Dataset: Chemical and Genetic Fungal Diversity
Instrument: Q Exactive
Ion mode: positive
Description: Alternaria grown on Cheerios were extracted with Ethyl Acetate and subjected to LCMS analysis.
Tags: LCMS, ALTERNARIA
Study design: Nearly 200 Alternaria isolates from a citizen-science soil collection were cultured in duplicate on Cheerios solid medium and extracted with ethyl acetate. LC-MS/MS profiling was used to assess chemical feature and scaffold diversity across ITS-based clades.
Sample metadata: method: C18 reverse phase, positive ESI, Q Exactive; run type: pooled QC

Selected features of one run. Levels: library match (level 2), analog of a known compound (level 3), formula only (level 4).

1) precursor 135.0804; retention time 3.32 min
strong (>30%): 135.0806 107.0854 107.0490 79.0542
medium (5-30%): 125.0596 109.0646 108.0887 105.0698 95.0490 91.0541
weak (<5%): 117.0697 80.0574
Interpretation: Composition C9H11O+; not identified further. Confidence 1.00.
Peak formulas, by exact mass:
79.0542 = C6H7+ (C3H4O lost)
91.0541 = C7H7+ (C2H4O lost)
95.0490 = C6H7O+ (C3H4 lost)
105.0698 = C8H9+ (CH2O lost)
107.0490 = C7H7O+ (C2H4 lost)
107.0854 = C8H11+ (CO lost)
109.0646 = C7H9O+ (C2H2 lost)
117.0697 = C9H9+ (H2O lost)
135.0806 = C9H11O+ precursor

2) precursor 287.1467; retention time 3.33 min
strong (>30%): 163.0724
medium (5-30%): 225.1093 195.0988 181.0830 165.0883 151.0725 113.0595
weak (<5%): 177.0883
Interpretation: No confident match or formula.

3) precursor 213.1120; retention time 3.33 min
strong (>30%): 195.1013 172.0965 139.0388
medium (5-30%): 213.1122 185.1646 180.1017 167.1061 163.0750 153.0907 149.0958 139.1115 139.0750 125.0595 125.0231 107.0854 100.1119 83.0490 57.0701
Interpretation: C11H17O4+; most likely C11H16O4 as [M+H]+. No structure assigned. Confidence 1.00.
Peak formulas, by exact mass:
57.0701 = C4H9+
83.0490 = C5H7O+
107.0854 = C8H11+
125.0231 = C6H5O3+ (C5H12O lost)
125.0595 = C7H9O2+ (C4H8O2 lost)
139.0388 = C7H7O3+ (C4H10O lost)
139.0750 = C8H11O2+ (C3H6O2 lost)
139.1115 = C9H15O+ (C2H2O3 lost)
149.0958 = C10H13O+ (CH2O2 + H2O lost)
153.0907 = C9H13O2+ (C2H4O2 lost)
163.0750 = C10H11O2+ (CH6O2 lost)
167.1061 = C10H15O2+ (CH2O2 lost)
195.1013 = C11H15O3+ (H2O lost)
213.1122 = C11H17O4+ precursor

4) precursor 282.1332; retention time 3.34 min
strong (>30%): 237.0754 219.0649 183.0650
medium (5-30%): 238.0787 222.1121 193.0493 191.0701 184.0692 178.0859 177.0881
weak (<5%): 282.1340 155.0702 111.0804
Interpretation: C14H20NO5+; most likely C14H16O5 as [M+NH4]+. No structure assigned. Confidence 0.95.
Peak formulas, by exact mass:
111.0804 = C7H11O+
155.0702 = C8H11O3+
178.0859 = C10H12NO2+
183.0650 = C9H11O4+ (C5H9NO lost)
191.0701 = C11H11O3+ (C3H9NO2 lost)
193.0493 = C10H9O4+ (C4H11NO lost)
219.0649 = C12H11O4+ (C2H9NO lost)
222.1121 = C12H16NO3+ (C2H4O2 lost)
237.0754 = C12H13O5+ (C2H7N lost)
282.1340 = C14H20NO5+ precursor

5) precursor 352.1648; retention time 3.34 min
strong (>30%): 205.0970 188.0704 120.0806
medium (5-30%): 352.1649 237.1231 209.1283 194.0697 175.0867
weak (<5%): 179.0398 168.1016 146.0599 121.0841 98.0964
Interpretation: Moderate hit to H-phe-trp-oh, NC(Cc1ccccc1)C(=O)NC(Cc1c[nH]c2ccccc12)C(=O)O; C20H21N3O3 as [M+H]+. The formula is firmer than the structure. Belongs to Organic acids and derivatives / Carboxylic acids and derivatives.
Peak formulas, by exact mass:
120.0806 = C8H10N+
146.0599 = C9H8NO+
175.0867 = C10H11N2O+
188.0704 = C11H10NO2+
205.0970 = C11H13N2O2+
352.1649 = C20H22N3O3+ precursor

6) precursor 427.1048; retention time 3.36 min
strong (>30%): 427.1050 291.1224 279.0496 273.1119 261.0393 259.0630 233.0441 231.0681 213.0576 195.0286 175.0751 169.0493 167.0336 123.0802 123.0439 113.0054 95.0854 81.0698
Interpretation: Composition C19H23O9S+; not identified further. Confidence 0.99.
Peak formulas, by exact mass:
81.0698 = C6H9+
95.0854 = C7H11+
113.0054 = C5H5OS+
123.0439 = C7H7O2+
123.0802 = C8H11O+
167.0336 = C8H7O4+
169.0493 = C8H9O4+
175.0751 = C11H11O2+
195.0286 = C9H7O5+
213.0576 = C10H13O3S+
231.0681 = C10H15O4S+
233.0441 = C12H9O5+
259.0630 = C11H15O5S+
261.0393 = C13H9O6+
273.1119 = C16H17O4+
279.0496 = C13H11O7+
291.1224 = C16H19O5+
427.1050 = C19H23O9S+ precursor

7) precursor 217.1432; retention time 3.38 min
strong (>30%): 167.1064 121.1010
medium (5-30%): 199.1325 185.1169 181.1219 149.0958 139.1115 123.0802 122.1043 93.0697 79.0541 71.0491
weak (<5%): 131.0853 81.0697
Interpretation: C11H21O4+; most likely C11H20O4 as [M+H]+. No structure assigned. Confidence 0.97.
Peak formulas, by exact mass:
71.0491 = C4H7O+
79.0541 = C6H7+
81.0697 = C6H9+
93.0697 = C7H9+
121.1010 = C9H13+ (C2H8O4 lost)
123.0802 = C8H11O+ (C3H10O3 lost)
131.0853 = C10H11+ (CH10O4 lost)
139.1115 = C9H15O+ (C2H6O3 lost)
149.0958 = C10H13O+ (CH8O3 lost)
167.1064 = C10H15O2+ (CH6O2 lost)
181.1219 = C11H17O2+ (2 H2O lost)
185.1169 = C10H17O3+ (CH4O lost)
199.1325 = C11H19O3+ (H2O lost)

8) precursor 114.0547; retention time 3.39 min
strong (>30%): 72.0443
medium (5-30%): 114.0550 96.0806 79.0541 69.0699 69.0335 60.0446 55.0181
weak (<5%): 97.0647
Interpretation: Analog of 5,6-Dihydrouracil (O=C1CCNC(=O)N1); mass difference -0.9952, +CH -N. 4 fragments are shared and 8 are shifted. So [M+H]+ of C5H7NO2. The formula is firmer than the structure.
Peak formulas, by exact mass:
55.0181 = C3H3O+ (C2H5NO lost)
60.0446 = C2H6NO+ (C3H2O lost)
69.0335 = C4H5O+ (CH3NO lost)
72.0443 = C3H6NO+ (C2H2O lost)
114.0550 = C5H8NO2+ precursor

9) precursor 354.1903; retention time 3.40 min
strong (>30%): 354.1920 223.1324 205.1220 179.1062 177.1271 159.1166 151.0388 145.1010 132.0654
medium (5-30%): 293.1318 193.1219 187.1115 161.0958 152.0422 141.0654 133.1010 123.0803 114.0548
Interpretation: Ion formula probably C18H28NO6+. Confidence 0.85.
Peak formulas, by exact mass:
114.0548 = C5H8NO2+
123.0803 = C8H11O+
132.0654 = C5H10NO3+
133.1010 = C10H13+
145.1010 = C11H13+
151.0388 = C8H7O3+
159.1166 = C12H15+
161.0958 = C11H13O+
177.1271 = C12H17O+
179.1062 = C11H15O2+
187.1115 = C13H15O+
193.1219 = C12H17O2+
205.1220 = C13H17O2+
223.1324 = C13H19O3+
354.1920 = C18H28NO6+ precursor

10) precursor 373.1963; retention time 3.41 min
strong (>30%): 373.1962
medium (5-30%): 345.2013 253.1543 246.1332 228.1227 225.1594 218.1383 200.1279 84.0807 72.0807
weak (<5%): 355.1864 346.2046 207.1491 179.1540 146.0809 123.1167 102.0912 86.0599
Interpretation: C17H29N2O7+; most likely C17H28N2O7 as [M+H]+. No structure assigned. Confidence 0.84.
Peak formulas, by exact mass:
72.0807 = C4H10N+
84.0807 = C5H10N+
86.0599 = C4H8NO+
102.0912 = C5H12NO+
123.1167 = C9H15+
146.0809 = C6H12NO3+
179.1540 = C11H19N2+
200.1279 = C10H18NO3+
207.1491 = C12H19N2O+
218.1383 = C10H20NO4+
225.1594 = C12H21N2O2+
228.1227 = C11H18NO4+
246.1332 = C11H20NO5+
253.1543 = C13H21N2O3+
345.2013 = C16H29N2O6+ (CO lost)
355.1864 = C17H27N2O6+ (H2O lost)
373.1962 = C17H29N2O7+ precursor

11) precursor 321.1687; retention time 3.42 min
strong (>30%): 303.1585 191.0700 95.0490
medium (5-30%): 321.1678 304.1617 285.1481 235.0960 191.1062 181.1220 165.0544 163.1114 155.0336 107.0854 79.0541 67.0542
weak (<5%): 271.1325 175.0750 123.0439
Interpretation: C18H25O5+; most likely C18H24O5 as [M+H]+. No structure assigned. Confidence 0.92.
Peak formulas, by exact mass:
67.0542 = C5H7+
79.0541 = C6H7+
95.0490 = C6H7O+
107.0854 = C8H11+
123.0439 = C7H7O2+
155.0336 = C7H7O4+
163.1114 = C11H15O+
165.0544 = C9H9O3+
175.0750 = C11H11O2+
181.1220 = C11H17O2+
191.0700 = C11H11O3+
191.1062 = C12H15O2+
235.0960 = C13H15O4+ (C5H10O lost)
271.1325 = C17H19O3+ (CH6O2 lost)
285.1481 = C18H21O3+ (2 H2O lost)
303.1585 = C18H23O4+ (H2O lost)
321.1678 = C18H25O5+ precursor

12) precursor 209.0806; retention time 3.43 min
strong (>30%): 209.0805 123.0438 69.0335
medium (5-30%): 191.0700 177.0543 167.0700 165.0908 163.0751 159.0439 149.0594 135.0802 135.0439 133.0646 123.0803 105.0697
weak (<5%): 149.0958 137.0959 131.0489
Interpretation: Composition C11H13O4+; not identified further. Confidence 1.00.
Peak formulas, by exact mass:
69.0335 = C4H5O+
105.0697 = C8H9+
123.0438 = C7H7O2+ (C4H6O2 lost)
123.0803 = C8H11O+ (C3H2O3 lost)
131.0489 = C9H7O+ (C2H6O3 lost)
133.0646 = C9H9O+ (C2H4O3 lost)
135.0439 = C8H7O2+ (C3H6O2 lost)
135.0802 = C9H11O+ (C2H2O3 lost)
137.0959 = C9H13O+ (C2O3 lost)
149.0594 = C9H9O2+ (C2H4O2 lost)
159.0439 = C10H7O2+ (CH6O2 lost)
163.0751 = C10H11O2+ (CH2O2 lost)
165.0908 = C10H13O2+ (CO2 lost)
167.0700 = C9H11O3+ (C2H2O lost)
177.0543 = C10H9O3+ (CH4O lost)
191.0700 = C11H11O3+ (H2O lost)
209.0805 = C11H13O4+ precursor
